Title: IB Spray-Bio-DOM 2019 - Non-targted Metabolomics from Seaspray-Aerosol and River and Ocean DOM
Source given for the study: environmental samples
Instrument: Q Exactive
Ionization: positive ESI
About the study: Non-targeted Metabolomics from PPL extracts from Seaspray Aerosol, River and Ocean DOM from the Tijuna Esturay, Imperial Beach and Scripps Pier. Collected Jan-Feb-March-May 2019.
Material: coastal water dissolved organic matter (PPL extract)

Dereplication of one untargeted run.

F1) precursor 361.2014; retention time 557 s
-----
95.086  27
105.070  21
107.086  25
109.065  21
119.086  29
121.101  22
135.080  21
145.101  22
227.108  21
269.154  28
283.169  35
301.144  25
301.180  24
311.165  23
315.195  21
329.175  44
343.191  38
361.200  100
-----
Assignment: Composition C21H29O5+; not identified further. Estimated probability 1.00.
Annotated peaks: 95.086 C7H11+; 105.070 C8H9+; 107.086 C8H11+; 109.065 C7H9O+; 119.086 C9H11+; 121.101 C9H13+; 135.080 C9H11O+; 145.101 C11H13+; 227.108 C15H15O2+ (loss of C6H14O3); 269.154 C18H21O2+ (loss of C3H8O3); 283.169 C19H23O2+ (loss of C2H6O3); 301.144 C18H21O4+ (loss of C3H8O); 301.180 C19H25O3+ (loss of C2H4O2); 311.165 C20H23O3+ (loss of CH6O2); 315.195 C20H27O3+ (loss of CH2O2); 329.175 C20H25O4+ (loss of CH4O); 343.191 C21H27O4+ (loss of H2O); 361.200 precursor

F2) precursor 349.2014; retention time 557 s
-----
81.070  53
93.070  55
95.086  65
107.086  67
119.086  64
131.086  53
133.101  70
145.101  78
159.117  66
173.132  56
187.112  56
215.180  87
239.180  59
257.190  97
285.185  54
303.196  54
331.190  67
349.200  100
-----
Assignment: Ion C20H29O5+, likely [M+H]+ of C20H28O5; structure open. Estimated probability 0.86.
Annotated peaks: 81.070 C6H9+; 93.070 C7H9+; 95.086 C7H11+; 107.086 C8H11+; 119.086 C9H11+; 131.086 C10H11+; 133.101 C10H13+; 145.101 C11H13+; 159.117 C12H15+ (loss of C8H14O5); 173.132 C13H17+ (loss of C7H12O5); 187.112 C13H15O+ (loss of C7H14O4); 215.180 C16H23+ (loss of C4H6O5); 239.180 C18H23+ (loss of C2H6O5); 257.190 C18H25O+ (loss of C2H4O4); 285.185 C19H25O2+ (loss of CH2O2 + H2O); 303.196 C19H27O3+ (loss of CH2O2); 331.190 C20H27O4+ (loss of H2O); 349.200 precursor

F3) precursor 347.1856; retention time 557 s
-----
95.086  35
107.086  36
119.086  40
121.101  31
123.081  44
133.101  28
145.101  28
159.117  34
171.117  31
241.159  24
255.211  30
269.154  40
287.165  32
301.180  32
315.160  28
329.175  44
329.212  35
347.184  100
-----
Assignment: Composition C20H27O5+; not identified further. Estimated probability 1.00.
Annotated peaks: 95.086 C7H11+; 107.086 C8H11+; 119.086 C9H11+; 121.101 C9H13+; 123.081 C8H11O+; 133.101 C10H13+; 145.101 C11H13+; 159.117 C12H15+ (loss of C8H12O5); 171.117 C13H15+ (loss of C7H12O5); 241.159 C17H21O+ (loss of C3H6O4); 269.154 C18H21O2+ (loss of C2H6O3); 287.165 C18H23O3+ (loss of C2H4O2); 301.180 C19H25O3+ (loss of CH2O2); 315.160 C19H23O4+ (loss of CH4O); 329.175 C20H25O4+ (loss of H2O); 347.184 precursor

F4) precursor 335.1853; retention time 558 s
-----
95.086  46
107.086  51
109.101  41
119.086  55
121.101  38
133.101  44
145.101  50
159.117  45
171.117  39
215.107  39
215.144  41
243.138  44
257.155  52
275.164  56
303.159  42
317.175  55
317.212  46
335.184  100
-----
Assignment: Composition C19H27O5+; not identified further. Estimated probability 1.00.
Annotated peaks: 95.086 C7H11+; 107.086 C8H11+; 109.101 C8H13+; 119.086 C9H11+; 121.101 C9H13+; 133.101 C10H13+; 145.101 C11H13+ (loss of C8H14O5); 159.117 C12H15+ (loss of C7H12O5); 171.117 C13H15+ (loss of C6H12O5); 215.107 C14H15O2+ (loss of C5H12O3); 215.144 C15H19O+ (loss of C4H8O4); 243.138 C16H19O2+ (loss of C3H8O3); 257.155 C17H21O2+ (loss of C2H6O3); 275.164 C17H23O3+ (loss of C2H4O2); 303.159 C18H23O4+ (loss of CH4O); 317.175 C19H25O4+ (loss of H2O); 335.184 precursor

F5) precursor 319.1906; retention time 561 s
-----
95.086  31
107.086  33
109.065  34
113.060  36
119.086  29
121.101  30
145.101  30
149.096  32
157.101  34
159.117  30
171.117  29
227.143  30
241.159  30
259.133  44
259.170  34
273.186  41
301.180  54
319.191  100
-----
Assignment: Composition C19H27O4+; not identified further. Estimated probability 1.00.
Annotated peaks: 95.086 C7H11+; 107.086 C8H11+; 109.065 C7H9O+; 113.060 C6H9O2+; 119.086 C9H11+; 121.101 C9H13+ (loss of C10H14O4); 145.101 C11H13+ (loss of C8H14O4); 149.096 C10H13O+ (loss of C9H14O3); 157.101 C12H13+ (loss of C7H14O4); 159.117 C12H15+ (loss of C7H12O4); 171.117 C13H15+ (loss of C6H12O4); 227.143 C16H19O+ (loss of C3H8O3); 241.159 C17H21O+ (loss of C2H6O3); 259.133 C16H19O3+ (loss of C3H8O); 259.170 C17H23O2+ (loss of C2H4O2); 273.186 C18H25O2+ (loss of CH2O2); 301.180 C19H25O3+ (loss of H2O); 319.191 precursor

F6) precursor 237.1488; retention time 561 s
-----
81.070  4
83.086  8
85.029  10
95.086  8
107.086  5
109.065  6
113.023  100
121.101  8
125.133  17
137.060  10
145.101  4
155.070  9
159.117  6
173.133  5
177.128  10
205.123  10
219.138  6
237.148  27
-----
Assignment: Composition C14H21O3+; not identified further. Estimated probability 1.00.
Annotated peaks: 81.070 C6H9+ (loss of C8H12O3); 83.086 C6H11+ (loss of C8H10O3); 85.029 C4H5O2+ (loss of C10H16O); 95.086 C7H11+ (loss of C7H10O3); 107.086 C8H11+ (loss of C6H10O3); 109.065 C7H9O+ (loss of C7H12O2); 113.023 C5H5O3+ (loss of C9H16); 121.101 C9H13+ (loss of C5H8O3); 125.133 C9H17+ (loss of C5H4O3); 137.060 C8H9O2+ (loss of C6H12O); 145.101 C11H13+ (loss of C3H8O3); 155.070 C8H11O3+ (loss of C6H10); 159.117 C12H15+ (loss of C2H6O3); 173.133 C13H17+ (loss of CH2O2 + H2O); 177.128 C12H17O+ (loss of C2H4O2); 205.123 C13H17O2+ (loss of CH4O); 219.138 C14H19O2+ (loss of H2O); 237.148 precursor

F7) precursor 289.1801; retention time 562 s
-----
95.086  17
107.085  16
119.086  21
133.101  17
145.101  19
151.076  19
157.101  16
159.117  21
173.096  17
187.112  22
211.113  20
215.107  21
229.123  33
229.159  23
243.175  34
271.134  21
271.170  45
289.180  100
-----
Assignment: Composition C18H25O3+; not identified further. Estimated probability 1.00.
Annotated peaks: 95.086 C7H11+ (loss of C11H14O3); 107.085 C8H11+ (loss of C10H14O3); 119.086 C9H11+ (loss of C9H14O3); 133.101 C10H13+ (loss of C8H12O3); 145.101 C11H13+ (loss of C7H12O3); 151.076 C9H11O2+ (loss of C9H14O); 157.101 C12H13+ (loss of C6H12O3); 159.117 C12H15+ (loss of C6H10O3); 173.096 C12H13O+ (loss of C6H12O2); 187.112 C13H15O+ (loss of C5H10O2); 211.113 C15H15O+ (loss of C3H10O2); 215.107 C14H15O2+ (loss of C4H10O); 229.123 C15H17O2+ (loss of C3H8O); 229.159 C16H21O+ (loss of C2H4O2); 243.175 C17H23O+ (loss of CH2O2); 271.170 C18H23O2+ (loss of H2O); 289.180 precursor

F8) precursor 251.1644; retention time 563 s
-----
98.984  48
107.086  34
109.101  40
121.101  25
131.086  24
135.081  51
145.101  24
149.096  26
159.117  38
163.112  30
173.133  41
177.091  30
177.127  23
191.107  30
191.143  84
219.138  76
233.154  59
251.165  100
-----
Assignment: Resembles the [M+H]+ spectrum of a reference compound (CC(C(=O)O)=C1CCC2(C)CCC(=O)C(C)C2C1=O, m/z 265.1434); the precursor differs by +H2 -O. Ion C15H23O3+, neutral C15H22O3. Likely change: a carbonyl reduced to CH2. The formula is firmer than the structure.
Annotated peaks: 107.086 C8H11+ (loss of C7H12O3); 109.101 C8H13+ (loss of C7H10O3); 121.101 C9H13+ (loss of C6H10O3); 131.086 C10H11+ (loss of C5H12O3); 135.081 C9H11O+ (loss of C6H12O2); 145.101 C11H13+ (loss of C4H10O3); 149.096 C10H13O+ (loss of C5H10O2); 159.117 C12H15+ (loss of C3H8O3); 163.112 C11H15O+ (loss of C4H8O2); 173.133 C13H17+ (loss of C2H6O3); 177.091 C11H13O2+ (loss of C4H10O); 177.127 C12H17O+ (loss of C3H6O2); 191.107 C12H15O2+ (loss of C3H8O); 191.143 C13H19O+ (loss of C2H4O2); 219.138 C14H19O2+ (loss of CH4O); 233.154 C15H21O2+ (loss of H2O); 251.165 precursor

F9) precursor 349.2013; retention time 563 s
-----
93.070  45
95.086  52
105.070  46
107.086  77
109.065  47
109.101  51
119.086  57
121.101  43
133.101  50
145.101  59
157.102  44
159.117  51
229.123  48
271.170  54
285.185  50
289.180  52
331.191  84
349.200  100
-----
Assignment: Ion C20H29O5+, likely [M+H]+ of C20H28O5; structure open. Estimated probability 0.86.
Annotated peaks: 93.070 C7H9+; 95.086 C7H11+; 105.070 C8H9+; 107.086 C8H11+; 109.065 C7H9O+; 109.101 C8H13+; 119.086 C9H11+; 121.101 C9H13+; 133.101 C10H13+; 145.101 C11H13+; 157.102 C12H13+ (loss of C8H16O5); 159.117 C12H15+ (loss of C8H14O5); 229.123 C15H17O2+ (loss of C5H12O3); 271.170 C18H23O2+ (loss of C2H6O3); 285.185 C19H25O2+ (loss of CH2O2 + H2O); 289.180 C18H25O3+ (loss of C2H4O2); 331.191 C20H27O4+ (loss of H2O); 349.200 precursor

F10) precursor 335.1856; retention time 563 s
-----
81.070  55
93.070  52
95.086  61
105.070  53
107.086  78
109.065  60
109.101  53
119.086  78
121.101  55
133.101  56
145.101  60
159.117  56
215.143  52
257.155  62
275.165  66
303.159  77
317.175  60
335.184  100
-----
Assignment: Not annotated.

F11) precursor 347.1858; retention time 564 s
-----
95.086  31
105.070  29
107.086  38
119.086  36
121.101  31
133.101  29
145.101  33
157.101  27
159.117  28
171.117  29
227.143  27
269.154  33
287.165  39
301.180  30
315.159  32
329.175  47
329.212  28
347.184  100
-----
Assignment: Composition C20H27O5+; not identified further. Estimated probability 1.00.
Annotated peaks: 95.086 C7H11+; 105.070 C8H9+; 107.086 C8H11+; 119.086 C9H11+; 121.101 C9H13+; 133.101 C10H13+; 145.101 C11H13+; 157.101 C12H13+ (loss of C8H14O5); 159.117 C12H15+ (loss of C8H12O5); 171.117 C13H15+ (loss of C7H12O5); 227.143 C16H19O+ (loss of C4H8O4); 269.154 C18H21O2+ (loss of C2H6O3); 287.165 C18H23O3+ (loss of C2H4O2); 301.180 C19H25O3+ (loss of CH2O2); 315.159 C19H23O4+ (loss of CH4O); 329.175 C20H25O4+ (loss of H2O); 347.184 precursor

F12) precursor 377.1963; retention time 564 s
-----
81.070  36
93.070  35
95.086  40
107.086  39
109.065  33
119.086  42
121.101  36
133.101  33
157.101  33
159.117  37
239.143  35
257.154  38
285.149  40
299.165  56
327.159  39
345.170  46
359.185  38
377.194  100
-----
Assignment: Ion C21H29O6+, likely [M+H]+ of C21H28O6; structure open. Estimated probability 0.87.
Annotated peaks: 81.070 C6H9+; 93.070 C7H9+; 95.086 C7H11+; 107.086 C8H11+; 109.065 C7H9O+; 119.086 C9H11+; 121.101 C9H13+; 133.101 C10H13+; 157.101 C12H13+; 159.117 C12H15+; 239.143 C17H19O+ (loss of C4H10O5); 257.154 C17H21O2+ (loss of C4H8O4); 285.149 C18H21O3+ (loss of C3H8O3); 299.165 C19H23O3+ (loss of C2H6O3); 327.159 C20H23O4+ (loss of CH6O2); 345.170 C20H25O5+ (loss of CH4O); 359.185 C21H27O5+ (loss of H2O); 377.194 precursor
